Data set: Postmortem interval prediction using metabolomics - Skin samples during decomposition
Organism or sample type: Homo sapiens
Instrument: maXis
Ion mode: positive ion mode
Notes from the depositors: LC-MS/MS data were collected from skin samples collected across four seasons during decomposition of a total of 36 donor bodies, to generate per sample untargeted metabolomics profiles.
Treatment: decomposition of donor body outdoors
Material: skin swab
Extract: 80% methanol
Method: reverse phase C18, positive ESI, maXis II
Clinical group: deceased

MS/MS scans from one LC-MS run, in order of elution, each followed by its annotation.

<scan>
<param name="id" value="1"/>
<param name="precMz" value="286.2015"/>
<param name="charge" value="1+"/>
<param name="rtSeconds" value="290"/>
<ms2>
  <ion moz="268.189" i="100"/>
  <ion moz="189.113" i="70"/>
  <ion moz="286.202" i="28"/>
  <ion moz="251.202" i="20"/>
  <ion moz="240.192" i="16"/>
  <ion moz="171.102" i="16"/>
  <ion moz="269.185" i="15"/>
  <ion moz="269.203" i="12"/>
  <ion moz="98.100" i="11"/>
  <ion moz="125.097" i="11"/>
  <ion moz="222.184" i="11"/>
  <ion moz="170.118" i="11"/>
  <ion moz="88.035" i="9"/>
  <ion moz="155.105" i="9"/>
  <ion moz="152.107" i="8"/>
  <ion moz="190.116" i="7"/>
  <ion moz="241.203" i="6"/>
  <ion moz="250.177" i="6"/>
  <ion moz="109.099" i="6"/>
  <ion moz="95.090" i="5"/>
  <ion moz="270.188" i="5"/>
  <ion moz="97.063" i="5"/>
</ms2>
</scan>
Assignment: Ion formula C15H28NO4+; adduct and structure open. (p = 1.00).
Peak formulas, by exact mass: 286.202: C15H28NO4+ (precursor); 268.189: C15H26NO3+ (H2O lost); 222.184: C14H24NO+ (CH2O2 + H2O lost); 189.113: C9H17O4+ (C6H11N lost); 171.102: C9H15O3+; 170.118: C9H16NO2+; 152.107: C9H14NO+; 125.097: C8H13O+; 97.063: C6H9O+

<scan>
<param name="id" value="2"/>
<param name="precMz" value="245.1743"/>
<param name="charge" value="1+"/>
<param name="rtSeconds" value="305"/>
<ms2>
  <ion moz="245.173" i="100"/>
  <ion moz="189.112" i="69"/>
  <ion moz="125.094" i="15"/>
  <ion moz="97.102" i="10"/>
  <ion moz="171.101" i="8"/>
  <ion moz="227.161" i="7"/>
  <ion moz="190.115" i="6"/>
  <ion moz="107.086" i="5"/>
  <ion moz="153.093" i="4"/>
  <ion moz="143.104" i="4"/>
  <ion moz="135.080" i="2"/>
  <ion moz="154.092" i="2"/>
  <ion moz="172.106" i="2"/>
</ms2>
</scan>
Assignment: Ion C13H25O4+, likely [M+H]+ of C13H24O4; structure open. (p = 0.95).
Peak formulas, by exact mass: 245.173: C13H25O4+ (precursor); 189.112: C9H17O4+ (C4H8 lost); 171.101: C9H15O3+ (C4H10O lost); 125.094: C8H13O+; 107.086: C8H11+; 97.102: C7H13+

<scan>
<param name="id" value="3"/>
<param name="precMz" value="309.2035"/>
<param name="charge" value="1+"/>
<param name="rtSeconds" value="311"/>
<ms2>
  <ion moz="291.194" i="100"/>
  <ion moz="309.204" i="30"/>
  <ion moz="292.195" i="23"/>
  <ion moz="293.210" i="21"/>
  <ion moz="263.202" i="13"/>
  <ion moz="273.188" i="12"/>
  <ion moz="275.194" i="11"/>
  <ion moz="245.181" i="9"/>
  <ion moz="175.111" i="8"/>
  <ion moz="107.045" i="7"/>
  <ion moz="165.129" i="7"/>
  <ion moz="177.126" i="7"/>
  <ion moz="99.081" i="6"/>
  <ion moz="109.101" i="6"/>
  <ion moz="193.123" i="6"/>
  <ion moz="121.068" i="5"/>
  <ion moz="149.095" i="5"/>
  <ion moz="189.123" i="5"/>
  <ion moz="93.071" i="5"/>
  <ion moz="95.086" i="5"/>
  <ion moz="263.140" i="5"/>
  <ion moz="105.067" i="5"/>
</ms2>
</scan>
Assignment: Ion formula probably C18H29O4+. (p = 0.54).
Peak formulas, by exact mass: 309.204: C18H29O4+ (precursor); 291.194: C18H27O3+ (H2O lost); 273.188: C18H25O2+ (2 H2O lost); 263.202: C17H27O2+ (CH2O2 lost); 193.123: C12H17O2+; 177.126: C12H17O+; 175.111: C12H15O+; 165.129: C11H17O+; 149.095: C10H13O+; 109.101: C8H13+; 99.081: C6H11O+; 95.086: C7H11+; 93.071: C7H9+

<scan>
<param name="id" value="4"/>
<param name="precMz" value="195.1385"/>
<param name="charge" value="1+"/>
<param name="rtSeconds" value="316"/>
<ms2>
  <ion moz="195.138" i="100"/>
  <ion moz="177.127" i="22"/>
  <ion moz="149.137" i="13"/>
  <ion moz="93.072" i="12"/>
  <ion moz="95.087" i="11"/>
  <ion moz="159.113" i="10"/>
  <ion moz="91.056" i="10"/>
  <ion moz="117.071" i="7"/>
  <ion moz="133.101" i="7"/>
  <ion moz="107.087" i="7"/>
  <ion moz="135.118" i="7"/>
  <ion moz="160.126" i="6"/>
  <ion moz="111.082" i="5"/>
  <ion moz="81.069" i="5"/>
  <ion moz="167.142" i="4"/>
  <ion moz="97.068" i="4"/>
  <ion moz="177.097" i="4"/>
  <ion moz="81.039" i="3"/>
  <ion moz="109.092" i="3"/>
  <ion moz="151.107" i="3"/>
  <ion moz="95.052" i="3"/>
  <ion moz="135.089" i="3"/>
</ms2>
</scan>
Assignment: Ion formula C12H19O2+; adduct and structure open. (p = 1.00).
Peak formulas, by exact mass: 195.138: C12H19O2+ (precursor); 177.127: C12H17O+ (H2O lost); 167.142: C11H19O+ (CO lost); 135.118: C10H15+ (C2H4O2 lost); 133.101: C10H13+ (C2H6O2 lost); 117.071: C9H9+ (C3H10O2 lost); 111.082: C7H11O+ (C5H8O lost); 107.087: C8H11+ (C4H8O2 lost); 95.087: C7H11+; 93.072: C7H9+; 81.069: C6H9+

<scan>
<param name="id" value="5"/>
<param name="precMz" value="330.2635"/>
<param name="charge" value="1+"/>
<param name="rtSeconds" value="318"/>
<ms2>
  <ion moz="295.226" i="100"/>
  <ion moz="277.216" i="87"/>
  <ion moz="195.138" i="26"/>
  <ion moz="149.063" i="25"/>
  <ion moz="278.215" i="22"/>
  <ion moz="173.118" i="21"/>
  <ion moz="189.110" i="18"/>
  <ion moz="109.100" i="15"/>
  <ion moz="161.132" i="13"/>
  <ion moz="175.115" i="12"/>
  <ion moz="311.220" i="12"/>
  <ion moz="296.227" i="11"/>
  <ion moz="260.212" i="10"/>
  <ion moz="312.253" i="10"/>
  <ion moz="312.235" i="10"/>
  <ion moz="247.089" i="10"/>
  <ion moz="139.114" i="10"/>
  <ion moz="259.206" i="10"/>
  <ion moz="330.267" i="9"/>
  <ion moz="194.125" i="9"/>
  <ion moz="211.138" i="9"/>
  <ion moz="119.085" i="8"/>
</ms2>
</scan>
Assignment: Ion formula C18H36NO4+; adduct and structure open. (p = 1.00).
Peak formulas, by exact mass: 330.267: C18H36NO4+ (precursor); 312.253: C18H34NO3+ (H2O lost); 295.226: C18H31O3+ (H2O + NH3 lost); 278.215: C17H28NO2+ (CH8O2 lost); 277.216: C18H29O2+ (2 H2O + NH3 lost); 259.206: C18H27O+ (H9NO3 lost); 189.110: C9H17O4+; 173.118: C9H17O3+; 161.132: C12H17+; 119.085: C9H11+; 109.100: C8H13+

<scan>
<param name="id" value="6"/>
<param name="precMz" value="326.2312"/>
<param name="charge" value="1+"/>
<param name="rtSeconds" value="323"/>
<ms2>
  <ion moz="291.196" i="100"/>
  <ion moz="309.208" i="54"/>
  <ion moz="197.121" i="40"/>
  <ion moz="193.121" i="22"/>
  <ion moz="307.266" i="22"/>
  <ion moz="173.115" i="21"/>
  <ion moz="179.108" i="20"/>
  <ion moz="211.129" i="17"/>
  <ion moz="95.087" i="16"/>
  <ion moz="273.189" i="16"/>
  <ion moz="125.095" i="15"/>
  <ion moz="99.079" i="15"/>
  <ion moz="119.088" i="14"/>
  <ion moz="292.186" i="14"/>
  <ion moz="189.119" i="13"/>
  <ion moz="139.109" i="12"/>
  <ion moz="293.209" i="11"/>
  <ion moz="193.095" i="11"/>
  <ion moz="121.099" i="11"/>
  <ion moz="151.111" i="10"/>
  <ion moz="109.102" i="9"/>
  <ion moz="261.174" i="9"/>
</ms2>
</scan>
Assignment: Ion formula C18H32NO4+; adduct and structure open. (p = 0.95).
Peak formulas, by exact mass: 309.208: C18H29O4+ (NH3 lost); 291.196: C18H27O3+ (H2O + NH3 lost); 193.121: C12H17O2+; 179.108: C11H15O2+; 151.111: C10H15O+; 125.095: C8H13O+; 109.102: C8H13+; 99.079: C6H11O+; 95.087: C7H11+

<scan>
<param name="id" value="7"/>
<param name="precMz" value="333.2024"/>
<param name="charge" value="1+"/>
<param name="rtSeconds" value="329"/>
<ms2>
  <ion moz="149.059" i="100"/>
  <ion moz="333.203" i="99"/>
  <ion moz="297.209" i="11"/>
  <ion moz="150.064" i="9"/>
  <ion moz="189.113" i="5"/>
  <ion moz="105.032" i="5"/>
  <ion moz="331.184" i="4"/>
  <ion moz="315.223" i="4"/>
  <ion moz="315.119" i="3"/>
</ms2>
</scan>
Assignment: Ion formula C18H30NaO4+; adduct and structure open. Another ion of the same compound would help confirm this. (p = 0.95).
Peak formulas, by exact mass: 333.203: C18H30NaO4+ (precursor); 297.209: C17H29O4+ (CHNa lost); 189.113: C9H17O4+

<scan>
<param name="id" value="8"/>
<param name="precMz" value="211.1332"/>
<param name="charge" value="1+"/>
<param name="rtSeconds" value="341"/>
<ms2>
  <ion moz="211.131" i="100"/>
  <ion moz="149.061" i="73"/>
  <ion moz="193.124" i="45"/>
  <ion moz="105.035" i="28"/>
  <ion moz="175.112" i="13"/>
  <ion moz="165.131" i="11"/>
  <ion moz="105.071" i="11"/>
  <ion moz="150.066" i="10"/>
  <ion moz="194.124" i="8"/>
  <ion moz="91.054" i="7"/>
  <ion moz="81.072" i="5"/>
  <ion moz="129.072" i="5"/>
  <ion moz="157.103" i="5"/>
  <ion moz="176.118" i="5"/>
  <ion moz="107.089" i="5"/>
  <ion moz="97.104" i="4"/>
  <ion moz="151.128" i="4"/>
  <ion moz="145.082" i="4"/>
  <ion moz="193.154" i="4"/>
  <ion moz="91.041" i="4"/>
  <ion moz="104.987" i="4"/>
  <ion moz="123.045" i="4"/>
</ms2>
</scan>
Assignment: Ion C12H19O3+, likely [M+H]+ of C12H18O3; structure open. (p = 0.80).
Peak formulas, by exact mass: 211.131: C12H19O3+ (precursor); 193.124: C12H17O2+ (H2O lost); 175.112: C12H15O+ (2 H2O lost); 157.103: C12H13+ (3 H2O lost); 149.061: C9H9O2+ (C3H10O lost); 129.072: C10H9+ (C2H10O3 lost); 123.045: C7H7O2+ (C5H12O lost); 105.071: C8H9+; 105.035: C7H5O+; 91.054: C7H7+

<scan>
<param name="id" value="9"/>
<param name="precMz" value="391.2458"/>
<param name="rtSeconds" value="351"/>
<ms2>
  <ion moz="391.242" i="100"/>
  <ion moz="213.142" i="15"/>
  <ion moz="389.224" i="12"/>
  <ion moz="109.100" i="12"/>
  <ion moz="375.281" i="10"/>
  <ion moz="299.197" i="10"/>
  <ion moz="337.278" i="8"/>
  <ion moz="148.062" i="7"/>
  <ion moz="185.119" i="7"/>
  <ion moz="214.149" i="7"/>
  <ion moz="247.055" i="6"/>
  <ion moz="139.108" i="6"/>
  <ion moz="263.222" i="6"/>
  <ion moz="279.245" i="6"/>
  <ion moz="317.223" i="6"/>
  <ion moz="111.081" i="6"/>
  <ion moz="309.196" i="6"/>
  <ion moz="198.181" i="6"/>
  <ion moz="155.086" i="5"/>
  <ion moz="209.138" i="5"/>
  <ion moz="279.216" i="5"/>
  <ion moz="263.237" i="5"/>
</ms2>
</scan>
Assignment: No confident match or formula.

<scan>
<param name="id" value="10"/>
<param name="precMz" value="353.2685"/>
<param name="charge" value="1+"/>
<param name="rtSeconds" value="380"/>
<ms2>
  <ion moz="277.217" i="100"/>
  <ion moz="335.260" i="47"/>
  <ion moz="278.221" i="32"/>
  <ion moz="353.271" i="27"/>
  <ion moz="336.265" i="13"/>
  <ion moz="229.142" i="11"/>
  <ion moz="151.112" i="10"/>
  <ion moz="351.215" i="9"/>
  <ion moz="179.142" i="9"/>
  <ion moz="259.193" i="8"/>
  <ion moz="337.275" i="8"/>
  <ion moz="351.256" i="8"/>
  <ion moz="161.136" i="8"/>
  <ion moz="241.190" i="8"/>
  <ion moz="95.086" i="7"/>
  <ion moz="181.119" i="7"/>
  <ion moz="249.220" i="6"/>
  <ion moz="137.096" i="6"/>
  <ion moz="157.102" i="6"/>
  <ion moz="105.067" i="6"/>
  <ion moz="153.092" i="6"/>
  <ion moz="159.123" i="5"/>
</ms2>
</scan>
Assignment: Ion formula probably C21H37O4+. (p = 0.84).
Peak formulas, by exact mass: 353.271: C21H37O4+ (precursor); 335.260: C21H35O3+ (H2O lost); 277.217: C18H29O2+ (C3H8O2 lost); 259.193: C14H27O4+ (C7H10 lost); 249.220: C17H29O+; 229.142: C12H21O4+; 179.142: C12H19O+; 157.102: C12H13+; 153.092: C9H13O2+; 151.112: C10H15O+; 137.096: C9H13O+; 95.086: C7H11+

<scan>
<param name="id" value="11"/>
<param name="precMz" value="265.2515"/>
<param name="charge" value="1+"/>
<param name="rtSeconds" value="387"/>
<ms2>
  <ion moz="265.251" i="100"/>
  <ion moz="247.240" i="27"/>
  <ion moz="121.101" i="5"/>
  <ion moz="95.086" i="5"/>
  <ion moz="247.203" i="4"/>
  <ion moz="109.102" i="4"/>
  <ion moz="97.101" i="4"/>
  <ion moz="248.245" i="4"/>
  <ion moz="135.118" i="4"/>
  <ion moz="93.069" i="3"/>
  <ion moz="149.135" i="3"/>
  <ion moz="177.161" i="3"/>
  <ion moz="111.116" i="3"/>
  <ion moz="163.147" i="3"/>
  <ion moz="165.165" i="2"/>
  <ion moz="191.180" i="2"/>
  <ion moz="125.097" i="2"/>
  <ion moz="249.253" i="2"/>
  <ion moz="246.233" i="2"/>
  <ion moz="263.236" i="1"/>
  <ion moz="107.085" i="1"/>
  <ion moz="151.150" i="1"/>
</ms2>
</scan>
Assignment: Ion formula C18H33O+; adduct and structure open. (p = 1.00).
Peak formulas, by exact mass: 265.251: C18H33O+ (precursor); 247.240: C18H31+ (H2O lost); 191.180: C14H23+ (C4H10O lost); 165.165: C12H21+; 163.147: C12H19+; 151.150: C11H19+; 135.118: C10H15+; 125.097: C8H13O+; 121.101: C9H13+; 111.116: C8H15+; 109.102: C8H13+; 107.085: C8H11+; 97.101: C7H13+; 95.086: C7H11+; 93.069: C7H9+

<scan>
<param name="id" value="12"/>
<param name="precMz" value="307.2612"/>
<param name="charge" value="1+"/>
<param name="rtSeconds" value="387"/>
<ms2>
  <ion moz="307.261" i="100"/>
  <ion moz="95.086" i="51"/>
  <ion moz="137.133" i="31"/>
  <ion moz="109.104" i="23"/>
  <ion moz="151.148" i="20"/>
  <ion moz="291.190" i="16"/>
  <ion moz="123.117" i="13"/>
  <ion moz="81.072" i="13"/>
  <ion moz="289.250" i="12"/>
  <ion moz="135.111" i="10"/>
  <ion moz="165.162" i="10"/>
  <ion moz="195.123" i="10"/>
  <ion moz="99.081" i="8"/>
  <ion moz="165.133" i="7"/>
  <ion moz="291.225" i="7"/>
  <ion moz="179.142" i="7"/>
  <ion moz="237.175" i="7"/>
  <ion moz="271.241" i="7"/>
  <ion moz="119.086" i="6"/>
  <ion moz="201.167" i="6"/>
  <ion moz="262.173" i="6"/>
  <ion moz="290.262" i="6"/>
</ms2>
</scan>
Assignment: Ion formula C20H35O2+; adduct and structure open. (p = 0.99).
Peak formulas, by exact mass: 307.261: C20H35O2+ (precursor); 289.250: C20H33O+ (H2O lost); 271.241: C20H31+ (2 H2O lost); 179.142: C12H19O+; 165.162: C12H21+; 151.148: C11H19+; 137.133: C10H17+; 123.117: C9H15+; 119.086: C9H11+; 99.081: C6H11O+; 95.086: C7H11+
